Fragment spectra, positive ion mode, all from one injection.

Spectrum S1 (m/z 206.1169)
S [> 20 %]: 105.056, 120.080 [C8H10N+ (C4H6O2 lost)]
M [5–20 %]: 102.034 [C7H4N+], 103.054 [C8H7+], 104.048 [C7H6N+], 105.034 [C7H5O+], 106.064 [C7H8N+], 110.972, 118.034, 118.065 [C8H8N+ (C4H8O2 lost)], 118.918, 119.072, 132.044 [C8H6NO+ (C4H10O lost)], 132.081 [C9H10N+ (C3H6O2 lost)], 143.072, 145.089, 164.107 [C10H14NO+ (C2H2O lost)], 169.026, 172.988, 190.086 [C11H12NO2+ (CH4 lost)]
W [≤ 5 %]: 101.038 [C8H5+], 103.028, 160.041, 162.102, 176.074
-> Likely formula C12H15NO2 ([M+H]+, ion C12H16NO2+). Confidence 0.92. Observed at 1.6 min.
Chance of each structure for C12H15NO2 [M+H]+: 1-(4-morpholin-4-ylphenyl)ethanone, CC(=O)c1ccc(N2CCOCC2)cc1 16% | not listed 84%

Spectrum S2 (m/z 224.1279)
S [> 20 %]: 103.054 [C8H7+], 105.069 [C8H9+], 108.045 [C6H6NO+], 109.051, 120.080 [C8H10N+], 130.063 [C9H8N+ (C3H10O3 lost)], 162.090 [C10H12NO+ (C2H6O2 lost)]
M [5–20 %]: 106.064 [C7H8N+], 110.032, 116.048 [C8H6N+], 118.064 [C8H8N+], 120.044 [C7H6NO+], 122.062, 129.012, 131.071 [C6H11O3+ (C6H7N lost)], 132.078, 134.035, 134.059 [C8H8NO+ (C4H10O2 lost)], 135.069, 149.068, 164.110, 178.071, 192.061
W [≤ 5 %]: 112.038 [C5H6NO2+], 118.037, 119.050 [C8H7O+], 138.092 [C8H12NO+ (C4H6O2 lost)], 178.123
-> Ion formula C12H18NO3+; adduct and structure open. Confidence 1.00. Observed at 1.4 min.

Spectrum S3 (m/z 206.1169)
S [> 20 %]: 103.053 [C8H7+], 105.034 [C7H5O+], 105.055, 118.064 [C8H8N+ (C4H8O2 lost)], 120.079 [C8H10N+ (C4H6O2 lost)], 129.016, 132.043 [C8H6NO+ (C4H10O lost)], 148.074, 160.111 [C11H14N+ (CH2O2 lost)]
M [5–20 %]: 102.944, 105.069 [C8H9+], 116.047, 117.055, 130.063, 133.069, 134.060 [C8H8NO+ (C4H8O lost)], 144.083, 146.057, 160.043, 163.101, 168.995, 172.110, 190.124
W [≤ 5 %]: 176.111
-> Ion formula C12H16NO2+; adduct and structure open. Confidence 0.97. Observed at 1.6 min.

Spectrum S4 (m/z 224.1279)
S [> 20 %]: 103.054 [C8H7+], 106.064 [C7H8N+], 118.064 [C8H8N+], 119.048 [C8H7O+], 120.079 [C8H10N+], 122.060 [C7H8NO+], 148.061, 177.044
M [5–20 %]: 104.065, 115.052, 119.073, 121.027 [C7H5O2+], 121.084, 130.066 [C9H8N+ (C3H10O3 lost)], 132.077, 135.031, 136.048, 140.070 [C7H10NO2+ (C5H8O lost)], 150.078, 151.060, 152.054, 160.038, 161.045, 162.131, 164.070 [C9H10NO2+ (C3H8O lost)], 166.083, 192.065
W [≤ 5 %]: 105.055 [C4H9O3+]
-> Ion formula C12H18NO3+; adduct and structure open. Confidence 0.95. Observed at 1.4 min.

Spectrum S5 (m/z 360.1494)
S [> 20 %]: 109.027 [C6H5O2+], 115.037 [C5H7O3+], 127.038 [C6H7O3+]
M [5–20 %]: 101.024 [C4H5O3+], 117.070 [C9H9+], 121.065 [C8H9O+], 126.947, 130.047, 132.078, 134.098, 145.052, 167.999, 169.098, 181.059, 228.063, 245.129, 271.139 [C10H23O8+ (C2H3NO3 lost)]
W [≤ 5 %]: 121.992, 125.026, 133.021, 141.921, 151.084, 167.126, 182.116
-> Ion formula C12H26NO11+; adduct and structure open. Confidence 0.94. Observed at 1.4 min.

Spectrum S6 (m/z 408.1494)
S [> 20 %]: 119.049 [C8H7O+], 147.044 [C9H7O2+], 175.038 [C10H7O3+]
M [5–20 %]: 121.065 [C8H9O+], 123.044 [C7H7O2+], 193.050 [C10H9O4+]
W [≤ 5 %]: 103.053, 105.034, 109.065, 114.027, 128.060, 137.058 [C8H9O2+], 149.023, 149.060 [C9H9O2+], 163.040 [C9H7O3+], 165.056, 167.034 [C8H7O4+], 167.986, 182.061, 195.969, 262.107, 330.129
-> Likely formula C16H22O11 ([M+NH4]+, ion C16H26NO11+). Likely class: Prenol lipids. Confidence 0.91. Observed at 1.3 min.
Chance of each structure for C16H22O11 [M+NH4]+: Monotropein, O=C(O)C1=COC(OC2OC(CO)C(O)C(O)C2O)C2C1C=CC2(O)CO 10% | Theveside, O=C(O)C1=COC(OC2OC(CO)C(O)C(O)C2O)C2C(CO)=CCC12O 6% | Deacetylasperulosidic acid, O=C(O)C1=COC(OC2OC(CO)C(O)C(O)C2O)C2C(CO)=CC(O)C12 4% | not listed 80%

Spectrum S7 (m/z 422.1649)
S [> 20 %]: 119.048 [C8H7O+], 147.044 [C9H7O2+], 175.039 [C10H7O3+], 189.053 [C11H9O3+]
M [5–20 %]: 123.044 [C7H7O2+], 127.039, 128.044, 133.065 [C9H9O+], 135.043, 149.060, 151.002, 207.065 [C11H11O4+]
W [≤ 5 %]: 101.058, 103.038, 103.053, 105.034 [C7H5O+], 105.066, 107.049, 116.107, 119.086, 129.033 [C9H5O+], 145.014, 169.049, 176.961, 186.066, 193.049 [C10H9O4+], 289.020
-> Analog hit: Daphylloside | COC(=O)C1=COC(OC2OC(CO)C(O)C(O)C2O)C2C(COC(C)=O)=CC(O)C12 | [M+NH4]+ | delta -42.0106 | -C2H2O. That gives C17H24O11 ([M+NH4]+). The scaffold is a hypothesis. Observed at 1.7 min.

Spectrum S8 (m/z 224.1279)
S [> 20 %]: 103.053 [C8H7+], 117.055 [C5H9O3+], 119.048 [C8H7O+], 119.073, 120.079
M [5–20 %]: 102.951, 104.048 [C7H6N+], 104.061, 105.034 [C7H5O+], 105.055 [C4H9O3+], 105.069 [C8H9+], 107.072, 112.038 [C5H6NO2+], 118.064 [C8H8N+], 121.027 [C7H5O2+], 130.064 [C9H8N+ (C3H10O3 lost)], 132.062, 132.081 [C9H10N+ (C3H8O3 lost)], 133.084, 164.069 [C9H10NO2+ (C3H8O lost)], 178.085 [C10H12NO2+ (C2H6O lost)], 188.066
W [≤ 5 %]: 194.082
-> Ion formula C12H18NO3+; adduct and structure open. Confidence 0.99. Observed at 1.4 min.

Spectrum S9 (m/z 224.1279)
S [> 20 %]: 103.054 [C8H7+], 107.074, 117.055 [C5H9O3+], 118.064 [C8H8N+], 119.050 [C8H7O+], 130.064 [C9H8N+ (C3H10O3 lost)], 134.060 [C8H8NO+ (C4H10O2 lost)], 135.066
M [5–20 %]: 105.066, 106.065 [C7H8N+], 109.053, 112.917, 120.055, 120.082, 124.112 [C8H14N+], 128.048 [C9H6N+ (C3H12O3 lost)], 135.029, 148.011, 165.059, 188.066, 192.065
-> Ion formula C12H18NO3+; adduct and structure open. Confidence 0.98. Observed at 1.7 min.

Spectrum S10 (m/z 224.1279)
S [> 20 %]: 103.054 [C8H7+], 105.069 [C8H9+], 106.064 [C7H8N+], 117.056 [C5H9O3+], 118.064 [C8H8N+], 119.049 [C8H7O+], 120.080 [C8H10N+], 122.060 [C7H8NO+], 123.067, 126.055 [C6H8NO2+ (C6H10O lost)], 132.081 [C9H10N+ (C3H8O3 lost)], 133.052
M [5–20 %]: 106.039, 107.048 [C7H7O+], 108.078, 115.055 [C9H7+], 120.044 [C7H6NO+], 121.065 [C8H9O+], 124.073, 134.091, 135.030, 160.046, 162.094, 174.089, 175.066, 180.102 [C10H14NO2+ (C2H4O lost)], 192.065
W [≤ 5 %]: 167.090
-> Ion formula C12H18NO3+; adduct and structure open. Confidence 0.99. Observed at 1.5 min.

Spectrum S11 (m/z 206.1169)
S [> 20 %]: 118.064 [C8H8N+ (C4H8O2 lost)], 120.080 [C8H10N+ (C4H6O2 lost)]
M [5–20 %]: 104.048 [C7H6N+], 105.032 [C7H5O+], 119.048 [C8H7O+ (C4H9NO lost)], 119.073, 132.042, 134.059 [C8H8NO+ (C4H8O lost)], 146.095 [C10H12N+ (C2H4O2 lost)], 160.039
W [≤ 5 %]: 105.055, 117.003, 143.072, 147.103
-> Ion formula C12H16NO2+; adduct and structure open. Confidence 0.99. Observed at 1.5 min.
Chance of each structure for C12H15NO2 [M+H]+: 1-(4-morpholin-4-ylphenyl)ethanone, CC(=O)c1ccc(N2CCOCC2)cc1 32% | not listed 68%

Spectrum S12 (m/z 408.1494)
S [> 20 %]: 119.048 [C8H7O+], 147.043 [C9H7O2+], 175.039 [C10H7O3+]
M [5–20 %]: 121.061, 193.049 [C10H9O4+]
W [≤ 5 %]: 105.070, 107.049, 108.081, 109.065, 117.018, 123.043, 137.041, 137.058, 144.065, 144.083, 149.062, 163.040 [C9H7O3+], 165.054, 246.046
-> Likely formula C16H22O11 ([M+NH4]+, ion C16H26NO11+). Likely class: Prenol lipids. Confidence 0.91. Observed at 1.4 min.
Chance of each structure for C16H22O11 [M+NH4]+: Monotropein, O=C(O)C1=COC(OC2OC(CO)C(O)C(O)C2O)C2C1C=CC2(O)CO 10% | Theveside, O=C(O)C1=COC(OC2OC(CO)C(O)C(O)C2O)C2C(CO)=CCC12O 6% | Deacetylasperulosidic acid, O=C(O)C1=COC(OC2OC(CO)C(O)C(O)C2O)C2C(CO)=CC(O)C12 4% | not listed 80%

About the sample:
Source: Oldenlandia diffusa
MS platform: 6545 Q-TOF LC/MS
Preparation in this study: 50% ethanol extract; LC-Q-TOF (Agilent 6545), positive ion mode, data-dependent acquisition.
Material: herbal medicine (traditional Chinese medicine) extract
Extract: 50% ethanol
Project: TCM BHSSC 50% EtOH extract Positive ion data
